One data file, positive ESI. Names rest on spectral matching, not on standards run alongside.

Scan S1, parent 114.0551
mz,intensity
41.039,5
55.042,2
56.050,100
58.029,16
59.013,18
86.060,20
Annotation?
Fragment formulas: 86.060 C4H8NO+, 59.013 C2H3O2+, 56.050 C3H6N+. The ion is C5H8NO2+. Possibly formed in the source. Elutes at 3596 s.

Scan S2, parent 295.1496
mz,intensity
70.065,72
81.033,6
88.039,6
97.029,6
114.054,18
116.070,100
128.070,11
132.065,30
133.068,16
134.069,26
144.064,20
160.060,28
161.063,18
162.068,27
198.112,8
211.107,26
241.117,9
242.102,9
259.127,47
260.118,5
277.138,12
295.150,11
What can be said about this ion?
Peaks explained: 259.127 C11H19N2O5+, 116.070 C5H10NO2+, 70.065 C4H8N+. Likely formula C11H22N2O7 ([M+H]+, ion C11H23N2O7+). Class: Carboxylic acids and derivatives. Elutes at 3598 s.

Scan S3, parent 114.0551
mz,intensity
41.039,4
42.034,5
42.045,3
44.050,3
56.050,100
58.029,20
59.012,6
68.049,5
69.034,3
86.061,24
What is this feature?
Fragment formulas: 86.061 C4H8NO+, 56.050 C3H6N+. The ion is C5H8NO2+. Possibly formed in the source. Elutes at 3599 s.

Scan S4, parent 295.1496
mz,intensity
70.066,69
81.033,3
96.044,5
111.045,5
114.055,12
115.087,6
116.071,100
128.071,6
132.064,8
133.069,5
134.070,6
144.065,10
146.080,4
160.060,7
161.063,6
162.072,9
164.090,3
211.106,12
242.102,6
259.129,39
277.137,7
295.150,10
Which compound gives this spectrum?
Peaks explained: 116.071 C5H10NO2+, 70.066 C4H8N+. Likely formula C11H22N2O7 ([M+H]+, ion C11H23N2O7+). Class: Carboxylic acids and derivatives. Elutes at 3601 s.
Chance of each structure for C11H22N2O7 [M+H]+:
NCCCC(NCC(=O)C(O)C(O)C(O)CO)C(=O)O: 0.15
NC(CCCNCC(=O)C(O)C(O)C(O)CO)C(=O)O (in silico): 0.12
NC(CCCNCC1(O)OCC(O)C(O)C1O)C(=O)O: 0.04
other: 0.69

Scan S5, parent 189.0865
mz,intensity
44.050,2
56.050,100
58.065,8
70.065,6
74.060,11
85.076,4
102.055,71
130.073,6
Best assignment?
Fragments: 102.055 C4H8NO2+, 74.060 C3H8NO+, 56.050 C3H6N+. Likely formula C7H12N2O4 ([M+H]+, ion C7H13N2O4+). Class: Carboxylic acids and derivatives. Elutes at 3602 s.
Chance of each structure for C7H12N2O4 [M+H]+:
2-[3-(carboxymethyl)imidazolidin-1-yl]acetic acid, O=C(O)CN1CCN(CC(=O)O)C1: 0.14
other: 0.86

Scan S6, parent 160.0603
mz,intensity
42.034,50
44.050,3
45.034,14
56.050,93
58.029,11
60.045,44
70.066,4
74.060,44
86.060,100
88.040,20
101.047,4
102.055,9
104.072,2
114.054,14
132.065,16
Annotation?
Assigned ions: 86.060 C4H8NO+, 56.050 C3H6N+. The ion is C6H10NO4+. Elutes at 3604 s.

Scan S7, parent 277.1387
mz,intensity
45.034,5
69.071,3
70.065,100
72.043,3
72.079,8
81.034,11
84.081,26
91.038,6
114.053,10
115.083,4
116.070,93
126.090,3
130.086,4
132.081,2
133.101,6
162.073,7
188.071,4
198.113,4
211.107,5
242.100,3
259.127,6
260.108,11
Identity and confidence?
Fragments: 116.070 C5H10NO2+, 70.065 C4H8N+. The ion is C11H21N2O6+. Elutes at 3606 s.
Chance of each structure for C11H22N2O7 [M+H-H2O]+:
NC(CCCNCC(=O)C(O)C(O)C(O)CO)C(=O)O (in silico): 0.13
NC(CCCNCC1(O)OCC(O)C(O)C1O)C(=O)O: 0.09
NC(CCCNCC1(O)OC(CO)C(O)C1O)C(=O)O (in silico): 0.04
NCCCC(NCC(=O)C(O)C(O)C(O)CO)C(=O)O: 0.04
other: 0.70

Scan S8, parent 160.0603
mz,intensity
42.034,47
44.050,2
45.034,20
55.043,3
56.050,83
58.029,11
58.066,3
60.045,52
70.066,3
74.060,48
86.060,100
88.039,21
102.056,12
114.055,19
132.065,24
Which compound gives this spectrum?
Main product ions: 132.065 C5H10NO3+, 86.060 C4H8NO+, 74.060 C3H8NO+, 60.045 C2H6NO+, 56.050 C3H6N+, 42.034 C2H4N+. The ion is C6H10NO4+. Class: Carboxylic acids and derivatives. Elutes at 3606 s.

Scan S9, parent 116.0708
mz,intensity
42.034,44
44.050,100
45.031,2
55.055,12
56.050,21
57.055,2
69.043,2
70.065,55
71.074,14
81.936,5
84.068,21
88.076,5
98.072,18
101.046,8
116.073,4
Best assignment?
Assigned ions: 70.065 C4H8N+, 56.050 C3H6N+, 44.050 C2H6N+, 42.034 C2H4N+. The ion is C5H10NO2+. Elutes at 3609 s.

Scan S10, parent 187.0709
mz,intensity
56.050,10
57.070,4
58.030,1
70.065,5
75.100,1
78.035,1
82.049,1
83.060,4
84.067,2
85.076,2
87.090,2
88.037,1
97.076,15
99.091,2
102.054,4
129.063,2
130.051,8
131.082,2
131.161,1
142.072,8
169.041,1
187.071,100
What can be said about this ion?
Main product ions: 130.051 C5H8NO3+, 97.076 C5H9N2+, 56.050 C3H6N+. The ion is C7H11N2O4+. Class: Carboxylic acids and derivatives. Elutes at 3610 s.

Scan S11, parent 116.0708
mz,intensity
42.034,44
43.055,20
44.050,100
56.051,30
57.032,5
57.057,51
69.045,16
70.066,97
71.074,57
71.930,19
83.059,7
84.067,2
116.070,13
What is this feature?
Peaks explained: 70.066 C4H8N+, 44.050 C2H6N+, 42.034 C2H4N+. The ion is C5H10NO2+. Elutes at 3612 s.

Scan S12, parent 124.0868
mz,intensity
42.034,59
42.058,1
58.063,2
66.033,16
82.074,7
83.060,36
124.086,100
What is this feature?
Peaks explained: 83.060 C4H7N2+, 66.033 C4H4N+, 42.034 C2H4N+. The ion is C6H10N3+. Elutes at 3620 s.

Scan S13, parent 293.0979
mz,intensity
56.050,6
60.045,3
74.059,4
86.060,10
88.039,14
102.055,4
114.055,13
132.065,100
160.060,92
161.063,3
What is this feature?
Assigned ions: 160.060 C6H10NO4+, 132.065 C5H10NO3+, 114.055 C5H8NO2+, 88.039 C3H6NO2+, 86.060 C4H8NO+, 56.050 C3H6N+. EDTA, C10H16N2O8, [M+H]+, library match (level 2). SMILES O=C(O)CN(CCN(CC(=O)O)CC(=O)O)CC(=O)O. Elutes at 3621 s.

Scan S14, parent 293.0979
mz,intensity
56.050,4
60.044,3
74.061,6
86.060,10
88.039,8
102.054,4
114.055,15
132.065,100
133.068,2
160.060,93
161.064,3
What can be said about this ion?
Fragments: 160.060 C6H10NO4+, 132.065 C5H10NO3+, 114.055 C5H8NO2+, 88.039 C3H6NO2+, 86.060 C4H8NO+, 74.061 C3H8NO+. Putatively EDTA (C10H16N2O8, [M+H]+): O=C(O)CN(CCN(CC(=O)O)CC(=O)O)CC(=O)O. Compound class: Organic acids and derivatives > Carboxylic acids and derivatives. Elutes at 3623 s.

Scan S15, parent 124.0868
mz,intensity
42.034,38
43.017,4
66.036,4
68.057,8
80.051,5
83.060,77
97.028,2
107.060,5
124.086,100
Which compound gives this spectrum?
Fragments: 107.060 C6H7N2+, 83.060 C4H7N2+, 42.034 C2H4N+. The ion is C6H10N3+. Elutes at 3624 s.

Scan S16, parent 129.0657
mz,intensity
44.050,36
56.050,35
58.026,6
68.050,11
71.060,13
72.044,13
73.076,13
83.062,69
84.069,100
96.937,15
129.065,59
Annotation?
Peaks explained: 73.076 C3H9N2+, 72.044 C3H6NO+, 71.060 C3H7N2+, 68.050 C4H6N+, 56.050 C3H6N+, 44.050 C2H6N+. Likely formula C5H8N2O2 ([M+H]+, ion C5H9N2O2+). Elutes at 3634 s.
Chance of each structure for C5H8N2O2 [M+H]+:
2-(4,5-dihydroimidazol-1-yl)acetic acid, O=C(O)CN1C=NCC1 (in silico): 0.13
1,2,3,6-tetrahydropyrazine-5-carboxylic acid, O=C(O)C1=NCCNC1: 0.05
3-methyl-4,5-dihydroimidazole-4-carboxylic acid, CN1C=NCC1C(=O)O: 0.04
1-methyl-4,5-dihydroimidazole-4-carboxylic acid, CN1C=NC(C(=O)O)C1: 0.04
other: 0.74

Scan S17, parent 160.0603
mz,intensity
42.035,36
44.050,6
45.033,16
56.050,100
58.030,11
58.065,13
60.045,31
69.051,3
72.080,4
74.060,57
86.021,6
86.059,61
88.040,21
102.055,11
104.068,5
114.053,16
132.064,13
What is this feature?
Fragments: 88.040 C3H6NO2+, 86.059 C4H8NO+, 74.060 C3H8NO+, 60.045 C2H6NO+, 56.050 C3H6N+, 42.035 C2H4N+. The ion is C6H10NO4+. Class: Carboxylic acids and derivatives. Elutes at 3637 s.

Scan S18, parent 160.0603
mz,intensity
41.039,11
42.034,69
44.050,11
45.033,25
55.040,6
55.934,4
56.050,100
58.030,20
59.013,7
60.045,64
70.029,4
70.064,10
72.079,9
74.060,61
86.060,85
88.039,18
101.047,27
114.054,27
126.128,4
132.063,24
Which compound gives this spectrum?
Main product ions: 86.060 C4H8NO+, 56.050 C3H6N+. Likely formula C6H9NO4 ([M+H]+, ion C6H10NO4+). Elutes at 3639 s.
Chance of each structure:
2-(2-oxomorpholin-4-yl)acetic acid, O=C(O)CN1CCOC(=O)C1 as [M+H]+: 0.24
N-(2-hydroxyethyl)iminodiacetic acid, O=C(O)CN(CCO)CC(=O)O as [M+H-H2O]+: 0.23
4-(2-hydroxyethyl)morpholine-2,5-dione, O=C1CN(CCO)C(=O)CO1 as [M+H]+: 0.07
other: 0.46

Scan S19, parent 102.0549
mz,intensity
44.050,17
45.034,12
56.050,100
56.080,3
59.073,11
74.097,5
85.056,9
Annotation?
Peaks explained: 56.050 C3H6N+, 45.034 C2H5O+, 44.050 C2H6N+. Likely formula C4H7NO2 ([M+H]+, ion C4H8NO2+). Elutes at 3642 s.

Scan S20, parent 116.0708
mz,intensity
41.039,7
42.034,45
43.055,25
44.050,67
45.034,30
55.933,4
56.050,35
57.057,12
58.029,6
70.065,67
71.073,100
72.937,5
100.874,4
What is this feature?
Assigned ions: 70.065 C4H8N+, 44.050 C2H6N+, 42.034 C2H4N+. The ion is C5H10NO2+. Elutes at 3644 s.

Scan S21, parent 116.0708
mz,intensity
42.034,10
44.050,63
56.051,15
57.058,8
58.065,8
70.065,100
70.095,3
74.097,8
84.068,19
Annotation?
Peaks explained: 70.065 C4H8N+, 44.050 C2H6N+. The ion is C5H10NO2+. Elutes at 3646 s.

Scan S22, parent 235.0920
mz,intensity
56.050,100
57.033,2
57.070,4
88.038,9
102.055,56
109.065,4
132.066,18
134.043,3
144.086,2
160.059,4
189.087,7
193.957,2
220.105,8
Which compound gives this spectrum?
Main product ions: 132.066 C5H10NO3+, 102.055 C4H8NO2+, 56.050 C3H6N+. Likely formula C8H14N2O6 ([M+H]+, ion C8H15N2O6+). Elutes at 3648 s.
Chance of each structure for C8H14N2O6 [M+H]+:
Ethylenediaminetriacetic acid, O=C(O)CNCCN(CC(=O)O)CC(=O)O: 0.53
other: 0.47

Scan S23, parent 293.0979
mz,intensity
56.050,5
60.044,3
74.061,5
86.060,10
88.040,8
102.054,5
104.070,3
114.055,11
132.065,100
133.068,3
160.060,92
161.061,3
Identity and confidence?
Main product ions: 160.060 C6H10NO4+, 132.065 C5H10NO3+, 114.055 C5H8NO2+, 86.060 C4H8NO+. Level 2: EDTA | C10H16N2O8 | [M+H]+ | O=C(O)CN(CCN(CC(=O)O)CC(=O)O)CC(=O)O. Compound class: Organic acids and derivatives > Carboxylic acids and derivatives. Elutes at 3655 s.

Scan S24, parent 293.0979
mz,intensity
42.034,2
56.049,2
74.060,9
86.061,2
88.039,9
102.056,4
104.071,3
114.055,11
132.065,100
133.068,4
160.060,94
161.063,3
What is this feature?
Main product ions: 160.060 C6H10NO4+, 132.065 C5H10NO3+, 114.055 C5H8NO2+. C10H16N2O8, seen as [M+H]+. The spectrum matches EDTA, O=C(O)CN(CCN(CC(=O)O)CC(=O)O)CC(=O)O (MSI level 2). Elutes at 3657 s.

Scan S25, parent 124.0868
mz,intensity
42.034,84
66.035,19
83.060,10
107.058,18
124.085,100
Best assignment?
Assigned ions: 83.060 C4H7N2+, 42.034 C2H4N+. Likely formula C6H9N3 ([M+H]+, ion C6H10N3+). Elutes at 3660 s.
Chance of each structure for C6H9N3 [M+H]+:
2,4,6-trimethyl-1,3,5-triazine, Cc1nc(C)nc(C)n1: 0.11
Cyanomethine, Cc1cc(N)nc(C)n1: 0.09
2,5-dimethylpyrimidin-4-amine, Cc1ncc(C)c(N)n1: 0.03
other: 0.77

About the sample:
Sample origin: Homo sapiens
Mass spectrometer: 6545 Q-TOF LC/MS
This injection: dose: 8 uL injection
Title: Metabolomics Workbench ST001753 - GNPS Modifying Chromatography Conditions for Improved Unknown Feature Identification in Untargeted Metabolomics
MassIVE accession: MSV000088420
